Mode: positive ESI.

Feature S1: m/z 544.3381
(59.050,6%) = C3H7O+
(60.081,3%)
(86.097,24%) = C5H12N+
(89.060,7%)
(91.913,3%)
(104.107,100%) = C5H14NO+
(125.000,3%)
(146.982,10%) = C2H5NaO4P+
(184.073,48%)
(339.291,2%)
(485.264,23%) = C23H43NaO7P+
(486.265,2%)
(544.338,8%) = C26H52NNaO7P+ (precursor)
Likely formula C26H52NO7P ([M+Na]+, ion C26H52NNaO7P+). Retention 6.5 min.

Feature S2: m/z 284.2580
(55.055,5%) = C4H7+
(57.070,12%) = C4H9+
(67.055,5%) = C5H7+
(69.070,5%) = C5H9+
(70.065,2%) = C4H8N+
(71.086,14%) = C5H11+
(74.931,2%)
(79.041,2%) = C5H5N+•
(80.948,2%)
(81.070,17%) = C6H9+
(83.086,9%) = C6H11+
(85.029,2%) = C4H5O2+
(85.101,5%) = C6H13+
(93.070,4%) = C7H9+
(95.086,14%) = C7H11+
(97.101,3%) = C7H13+
(107.086,8%) = C8H11+
(109.101,10%) = C8H13+
(119.085,3%) = C9H11+
(135.117,4%) = C10H15+
(238.253,5%) = C16H32N+
(284.258,100%) = C17H34NO2+ (precursor)
Tentative composition C17H34NO2+. Retention 6.5 min.

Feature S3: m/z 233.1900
(57.070,5%) = C4H9+
(67.055,1%) = C5H7+
(69.070,1%) = C5H9+
(81.070,1%) = C6H9+
(93.070,1%) = C7H9+
(95.086,2%) = C7H11+
(107.960,3%)
(119.086,1%) = C9H11+
(121.101,2%) = C9H13+
(135.117,1%) = C10H15+
(151.950,2%)
(156.062,1%)
(169.960,1%)
(198.109,1%)
(217.159,12%) = C15H21O+
(218.162,1%)
(233.190,100%) = C16H25O+ (precursor)
Ion formula C16H25O+; adduct and structure open. Retention 6.6 min.

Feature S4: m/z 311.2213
(55.055,19%) = C4H7+
(57.070,56%) = C4H9+
(67.055,42%) = C5H7+
(69.070,24%) = C5H9+
(71.086,39%) = C5H11+
(81.070,50%) = C6H9+
(83.086,24%) = C6H11+
(85.101,32%) = C6H13+
(93.070,20%) = C7H9+
(95.086,65%) = C7H11+
(97.101,24%) = C7H13+
(107.086,19%) = C8H11+
(109.101,46%) = C8H13+
(123.117,21%) = C9H15+
(125.060,21%) = C7H9O2+
(135.117,22%) = C10H15+
(183.175,25%)
(251.201,60%)
(265.216,21%) = C17H29O2+
(279.198,40%)
(279.232,34%)
(311.222,100%) = C18H31O4+ (precursor)
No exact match. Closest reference: 8-hydroxy-8-(3-octyloxiran-2-yl)octanoic acid, CCCCCCCCC1OC1C(O)CCCCCCC(=O)O ([M+H-H2O]+ 297.2424), shifted by +13.9793 (+O -H2). That gives C18H31O4+. Treat the relationship as a lead only. Retention 6.6 min.

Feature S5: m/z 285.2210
(129.070,35%) = C10H9+
(131.086,23%) = C10H11+
(141.070,9%) = C11H9+
(143.086,6%) = C11H11+
(145.101,19%) = C11H13+
(155.086,8%) = C12H11+
(157.101,20%) = C12H13+
(159.080,6%) = C11H11O+
(169.101,10%) = C13H13+
(171.117,13%) = C13H15+
(173.096,6%) = C12H13O+
(173.132,6%) = C13H17+
(183.117,22%) = C14H15+
(185.133,7%) = C14H17+
(187.148,7%) = C14H19+
(197.132,13%) = C15H17+
(201.127,16%) = C14H17O+
(201.164,12%) = C15H21+
(211.148,7%) = C16H19+
(241.195,13%) = C18H25+
(267.211,28%) = C20H27+
(285.221,100%) = C20H29O+ (precursor)
Ion formula C20H29O+; adduct and structure open. Retention 6.6 min.

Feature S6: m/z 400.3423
(60.081,11%) = C3H10N+
(85.029,100%) = C4H5O2+
(86.032,3%)
(144.102,3%)
(341.269,5%) = C20H37O4+
(400.342,37%) = C23H46NO4+ (precursor)
Ion formula C23H46NO4+; adduct and structure open. Retention 6.8 min.

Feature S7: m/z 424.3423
(55.055,3%)
(57.034,2%)
(60.081,16%) = C3H10N+
(69.070,9%) = C5H9+
(81.070,3%)
(83.086,5%) = C6H11+
(85.029,100%) = C4H5O2+
(95.086,3%)
(97.101,4%)
(144.102,4%) = C7H14NO2+
(424.342,46%) = C25H46NO4+ (precursor)
Ion formula C25H46NO4+; adduct and structure open. Retention 6.5 min.

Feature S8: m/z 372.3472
(55.055,25%) = C4H7+
(57.070,46%) = C4H9+
(67.055,24%) = C5H7+
(69.070,75%) = C5H9+
(71.086,46%) = C5H11+
(81.070,63%) = C6H9+
(83.086,88%) = C6H11+
(85.101,15%) = C6H13+
(95.086,67%) = C7H11+
(97.101,100%) = C7H13+
(109.101,37%) = C8H13+
(111.117,53%) = C8H15+
(121.101,20%) = C9H13+
(123.117,24%) = C9H15+
(125.133,18%) = C9H17+
(133.101,16%)
(135.117,17%) = C10H15+
(137.132,14%) = C10H17+
(147.117,15%)
(161.132,15%)
(175.148,14%)
(319.299,31%)
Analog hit: FA 22:1 amide | [M+H]+ | delta +34.0055 | +H2O2. That gives C22H45NO3 ([M+H]+). The formula is firmer than the structure. Retention 6.6 min.

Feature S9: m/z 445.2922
(57.070,7%) = C4H9+
(69.034,9%) = C4H5O+
(81.070,10%) = C6H9+
(83.086,7%) = C6H11+
(89.060,6%)
(95.086,9%) = C7H11+
(99.044,9%) = C5H7O2+
(107.085,6%) = C8H11+
(109.101,13%) = C8H13+
(121.101,17%) = C9H13+
(129.055,12%) = C6H9O3+
(133.101,7%) = C10H13+
(145.101,7%) = C11H13+
(147.117,18%) = C11H15+
(157.101,18%) = C12H13+
(159.117,16%) = C12H15+
(171.117,10%) = C13H15+
(175.112,7%) = C12H15O+
(253.195,69%) = C19H25+
(254.199,6%)
(271.205,100%) = C19H27O+
(272.208,9%)
Likely formula C27H40O5 ([M+H]+, ion C27H41O5+). Retention 6.5 min.

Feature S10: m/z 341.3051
(57.034,17%) = C3H5O+
(57.070,53%) = C4H9+
(58.074,3%)
(67.055,12%) = C5H7+
(69.070,15%) = C5H9+
(71.086,53%) = C5H11+
(81.070,22%) = C6H9+
(83.086,15%) = C6H11+
(85.101,30%) = C6H13+
(89.060,3%)
(95.086,36%) = C7H11+
(97.101,17%) = C7H13+
(102.051,4%)
(109.101,18%) = C8H13+
(111.117,6%) = C8H15+
(123.117,6%) = C9H15+
(248.299,3%)
(275.759,3%)
(285.280,6%)
(296.298,4%)
(341.305,100%) = C21H41O3+ (precursor)
[M+H-H2O]+ of MG 18:0, C21H42O4. Retention 6.7 min.

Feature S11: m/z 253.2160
(55.055,14%) = C4H7+
(57.070,26%) = C4H9+
(67.055,48%) = C5H7+
(69.070,40%) = C5H9+
(71.086,26%) = C5H11+
(81.070,84%) = C6H9+
(83.086,27%) = C6H11+
(93.070,12%) = C7H9+
(95.086,100%) = C7H11+
(97.101,21%) = C7H13+
(109.101,52%) = C8H13+
(121.101,16%) = C9H13+
(123.117,27%) = C9H15+
(133.101,16%) = C10H13+
(135.117,12%) = C10H15+
(137.096,11%) = C9H13O+
(137.133,19%) = C10H17+
(147.117,13%)
(161.133,11%)
(207.211,12%) = C15H27+
(217.195,35%) = C16H25+
(235.206,28%) = C16H27O+
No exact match. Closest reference: 8-hydroxy-8-(3-octyloxiran-2-yl)octanoic acid, CCCCCCCCC1OC1C(O)CCCCCCC(=O)O ([M+H-2H2O]+ 279.2319), shifted by -26.0157 (-C2H2). Ion formula C16H29O2+. The link is tentative. Retention 6.8 min.

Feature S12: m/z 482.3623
(60.081,4%) = C3H10N+
(69.034,4%)
(86.097,12%) = C5H12N+
(104.107,100%) = C5H14NO+
(105.110,4%)
(125.000,7%) = C2H6O4P+
(129.055,3%)
(184.074,14%) = C5H15NO4P+
(340.294,2%)
(482.362,12%) = C24H53NO6P+ (precursor)
LPC O-16:0, C24H52NO6P, [M+H]+ (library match). Retention 6.4 min.

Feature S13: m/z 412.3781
(59.931,3%)
(62.060,23%) = C2H8NO+
(69.034,4%) = C4H5O+
(81.070,5%) = C6H9+
(83.086,4%)
(85.065,8%) = C5H9O+
(95.085,5%) = C7H11+
(102.091,25%) = C5H12NO+
(225.258,4%) = C16H33+
(255.231,56%) = C16H31O2+
(272.258,17%) = C16H34NO2+
(312.289,93%) = C19H38NO2+
(313.291,5%)
(412.378,100%) = C25H50NO3+ (precursor)
Likely formula C25H49NO3 ([M+H]+, ion C25H50NO3+). Retention 6.5 min.
Ranked candidates for C25H49NO3 [M+H]+: CCCCCCCCCCCCCC(=O)OCCN1C(C)(C)CC(O)CC1(C)C (in silico): 18% | not listed: 82%

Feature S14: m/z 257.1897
(57.070,9%) = C4H9+
(67.055,4%) = C5H7+
(71.086,5%) = C5H11+
(81.070,6%) = C6H9+
(95.086,6%) = C7H11+
(129.070,13%) = C10H9+
(131.086,8%) = C10H11+
(145.101,13%) = C11H13+
(157.101,14%) = C12H13+
(159.080,5%) = C11H11O+
(169.101,10%) = C13H13+
(171.117,12%) = C13H15+
(173.133,19%) = C13H17+
(183.116,9%) = C14H15+
(185.132,5%) = C14H17+
(187.112,13%) = C13H15O+
(187.148,8%) = C14H19+
(197.133,5%) = C15H17+
(201.128,6%) = C14H17O+
(213.164,19%) = C16H21+
(239.179,17%) = C18H23+
(257.190,100%) = C18H25O+ (precursor)
Ion formula C18H25O+; adduct and structure open. Retention 6.6 min.

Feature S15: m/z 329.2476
(67.055,20%) = C5H7+
(81.070,25%) = C6H9+
(91.054,12%) = C7H7+
(93.070,22%) = C7H9+
(95.086,23%) = C7H11+
(105.070,21%) = C8H9+
(107.085,18%) = C8H11+
(109.101,11%) = C8H13+
(117.070,13%) = C9H9+
(119.086,20%) = C9H11+
(121.101,14%) = C9H13+
(131.085,30%) = C10H11+
(133.101,23%) = C10H13+
(135.117,20%) = C10H15+
(145.101,28%) = C11H13+
(147.117,15%) = C11H15+
(159.117,29%) = C12H15+
(161.133,11%) = C12H17+
(173.133,27%) = C13H17+
(187.148,10%) = C14H19+
(201.164,11%) = C15H21+
(329.248,100%) = C22H33O2+ (precursor)
Ion formula C22H33O2+; adduct and structure open. Retention 6.7 min.

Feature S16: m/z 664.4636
(57.070,36%) = C4H9+
(58.903,3%)
(78.070,3%)
(87.044,22%) = C4H7O2+
(89.060,100%) = C4H9O2+
(121.065,16%) = C8H9O+
(133.086,58%) = C6H13O3+
(137.820,3%)
(147.081,6%) = C10H11O+
(149.096,4%) = C10H13O+
(165.091,5%) = C10H13O2+
(175.096,4%) = C8H15O4+
(177.112,14%) = C8H17O4+
(206.234,3%)
(233.190,16%) = C16H25O+
(277.216,33%) = C18H29O2+
(377.706,3%)
Likely formula C34H62O11 ([M+NH4]+, ion C34H66NO11+). Retention 6.5 min.
Ranked candidates for C34H62O11 [M+NH4]+: Oxtoxynol-10, CC(C)(C)CC(C)(C)c1ccc(OCCOCCOCCOCCOCCOCCOCCOCCOCCOCCO)cc1: 48% | CCCCCCCCc1ccc(OCCOCCOCCOCCOCCOCCOCCOCCOCCOCCO)cc1: 10% | not listed: 42%

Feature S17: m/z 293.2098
(57.070,13%) = C4H9+
(67.055,36%) = C5H7+
(71.086,15%) = C5H11+
(79.054,12%) = C6H7+
(81.070,54%) = C6H9+
(83.086,6%) = C6H11+
(93.070,15%) = C7H9+
(95.049,17%) = C6H7O+
(95.086,53%) = C7H11+
(97.101,10%) = C7H13+
(107.086,9%) = C8H11+
(109.101,24%) = C8H13+
(119.086,11%) = C9H11+
(121.101,16%) = C9H13+
(123.081,11%) = C8H11O+
(123.117,15%) = C9H15+
(135.117,12%) = C10H15+
(137.132,11%) = C10H17+
(163.148,10%) = C12H19+
(235.170,19%) = C15H23O2+
(275.200,17%) = C18H27O2+
(293.210,100%) = C18H29O3+ (precursor)
Ion formula C18H29O3+; adduct and structure open. Likely class: Fatty Acyls. Retention 6.4 min.

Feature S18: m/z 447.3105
(99.044,4%) = C5H7O2+
(107.086,4%)
(119.086,4%) = C9H11+
(133.101,4%)
(135.117,4%)
(145.101,5%) = C11H13+
(147.117,11%) = C11H15+
(159.117,6%) = C12H15+
(161.133,21%) = C12H17+
(163.111,3%)
(173.133,5%) = C13H17+
(255.211,59%) = C19H27+
(256.214,6%)
(273.221,100%) = C19H29O+
(274.224,7%)
(429.300,4%)
(447.313,7%) = C27H43O5+ (precursor)
Ion formula C27H43O5+; adduct and structure open. Retention 6.7 min.

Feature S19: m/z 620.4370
(50.034,4%)
(57.070,31%) = C4H9+
(59.050,7%) = C3H7O+
(63.986,4%)
(66.981,4%)
(87.044,18%) = C4H7O2+
(89.060,100%) = C4H9O2+
(104.107,6%)
(121.065,22%) = C8H9O+
(133.086,53%) = C6H13O3+
(135.080,6%) = C9H11O+
(147.080,6%) = C10H11O+
(165.090,5%)
(177.112,11%) = C8H17O4+
(233.190,19%) = C16H25O+
(277.215,33%)
Likely formula C32H58O10 ([M+NH4]+, ion C32H62NO10+). Retention 6.5 min.
Ranked candidates for C32H58O10 [M+NH4]+: Igepal CA, CC(C)(C)CC(C)(C)c1ccc(OCCOCCOCCOCCOCCOCCOCCOCCOCCO)cc1: 48% | CCCCCCCCc1ccc(OCCOCCOCCOCCOCCOCCOCCOCCOCCO)cc1: 10% | not listed: 42%

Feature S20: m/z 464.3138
(55.055,4%) = C4H7+
(58.066,4%) = C3H8N+
(67.055,8%) = C5H7+
(69.070,6%) = C5H9+
(81.070,9%) = C6H9+
(83.086,5%) = C6H11+
(84.081,10%) = C5H10N+
(95.086,11%) = C7H11+
(97.101,4%) = C7H13+
(98.984,6%) = H4O4P+
(109.101,4%) = C8H13+
(155.011,7%) = C3H8O5P+
(173.021,4%)
(292.300,100%) = C20H38N+
(293.303,14%)
(310.310,65%) = C20H40NO+
(311.314,9%)
(385.293,5%)
(390.276,8%) = C20H41NO4P+
(446.303,26%) = C23H45NO5P+
(447.303,4%)
(464.314,30%) = C23H47NO6P+ (precursor)
Likely formula C23H46NO6P ([M+H]+, ion C23H47NO6P+). Retention 6.6 min.
Ranked candidates for C23H46NO6P [M+H]+: CCCCCC=CCC=CCCCCCCCCNCCOP(=O)(O)OCC(O)CO (in silico): 13% | not listed: 87%

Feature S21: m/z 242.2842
(57.070,41%) = C4H9+
(69.070,9%) = C5H9+
(71.086,35%) = C5H11+
(72.089,2%)
(81.070,3%)
(83.086,5%) = C6H11+
(85.101,17%) = C6H13+
(95.085,3%)
(98.105,2%)
(109.102,4%)
(121.101,3%)
(123.116,2%)
(159.117,2%)
(242.285,100%) = C16H36N+ (precursor)
Ion formula C16H36N+; adduct and structure open. Retention 6.7 min.

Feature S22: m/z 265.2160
(55.055,12%) = C4H7+
(57.070,49%) = C4H9+
(67.055,28%) = C5H7+
(69.070,24%) = C5H9+
(71.086,48%) = C5H11+
(81.070,56%) = C6H9+
(83.086,18%) = C6H11+
(93.070,13%) = C7H9+
(95.086,38%) = C7H11+
(97.101,17%) = C7H13+
(99.044,14%) = C5H7O2+
(107.086,17%) = C8H11+
(109.065,78%) = C7H9O+
(109.101,18%) = C8H13+
(121.101,25%) = C9H13+
(123.117,18%) = C9H15+
(135.117,20%) = C10H15+
(141.127,35%) = C9H17O+
(207.174,100%) = C14H23O+
(247.206,16%) = C17H27O+
(247.242,13%)
(265.216,52%) = C17H29O2+ (precursor)
Ion formula C17H29O2+; adduct and structure open. Retention 6.4 min.

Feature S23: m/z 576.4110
(57.070,44%) = C4H9+
(58.945,3%)
(58.989,4%)
(59.050,4%)
(87.044,17%) = C4H7O2+
(89.060,100%) = C4H9O2+
(98.019,4%)
(104.107,7%)
(110.075,3%)
(121.065,17%) = C8H9O+
(128.827,3%)
(130.087,4%)
(133.086,57%) = C6H13O3+
(147.081,16%) = C10H11O+
(157.942,4%)
(165.091,18%) = C10H13O2+
(177.112,19%) = C8H17O4+
(233.190,32%) = C16H25O+
(277.215,26%) = C18H29O2+
(418.974,4%)
(485.167,5%)
(539.312,4%)
Ion formula C30H58NO9+; adduct and structure open. Retention 6.5 min.

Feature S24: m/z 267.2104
(55.055,13%) = C4H7+
(57.070,17%) = C4H9+
(67.055,26%) = C5H7+
(69.070,30%) = C5H9+
(81.070,45%) = C6H9+
(83.086,31%) = C6H11+
(93.070,9%) = C7H9+
(95.086,65%) = C7H11+
(97.101,17%) = C7H13+
(109.101,36%) = C8H13+
(121.101,9%) = C9H13+
(123.117,15%) = C9H15+
(129.070,14%) = C10H9+
(135.117,15%) = C10H15+
(141.070,22%) = C11H9+
(149.133,12%) = C11H17+
(155.086,13%) = C12H11+
(169.101,17%) = C13H13+
(183.117,46%) = C14H15+
(197.133,20%) = C15H17+
(211.148,14%) = C16H19+
(267.210,100%) = C20H27+ (precursor)
Ion formula C20H27+; adduct and structure open. Retention 6.6 min.

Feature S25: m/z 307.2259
(67.055,9%) = C5H7+
(69.070,8%) = C5H9+
(81.070,29%) = C6H9+
(93.070,9%) = C7H9+
(95.086,23%) = C7H11+
(107.085,6%) = C8H11+
(109.101,19%) = C8H13+
(119.086,8%) = C9H11+
(121.101,19%) = C9H13+
(131.086,7%) = C10H11+
(133.101,7%) = C10H13+
(135.117,8%) = C10H15+
(147.117,6%) = C11H15+
(161.132,7%) = C12H17+
(163.112,8%) = C11H15O+
(177.127,6%) = C12H17O+
(220.907,7%)
(229.194,7%) = C17H25+
(257.190,25%) = C18H25O+
(275.200,100%) = C18H27O2+
(289.218,6%)
(307.226,57%) = C19H31O3+ (precursor)
Ion formula C19H31O3+; adduct and structure open. Retention 6.7 min.
Ranked candidates for C19H30O3 [M+H]+: CCC=CCC1=C(CCCCCCCC(=O)OC)CCC1=O (in silico): 8% | CCCCC=CC1=C(CCCCCCC(=O)OC)C(=O)CC1: 5% | CCCC=CC1=C(CCCCCCCC(=O)OC)C(=O)CC1: 5% | not listed: 82%

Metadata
Organism or sample type: Mus musculus
MS platform: Q Exactive
This injection: method: C18 reverse phase, positive mode, Q Exactive; material: serum; extract: methanol-water (4:1); treatment: sleep deprivation; strain: C57BL/6N
Study: ONR Primary - plasma
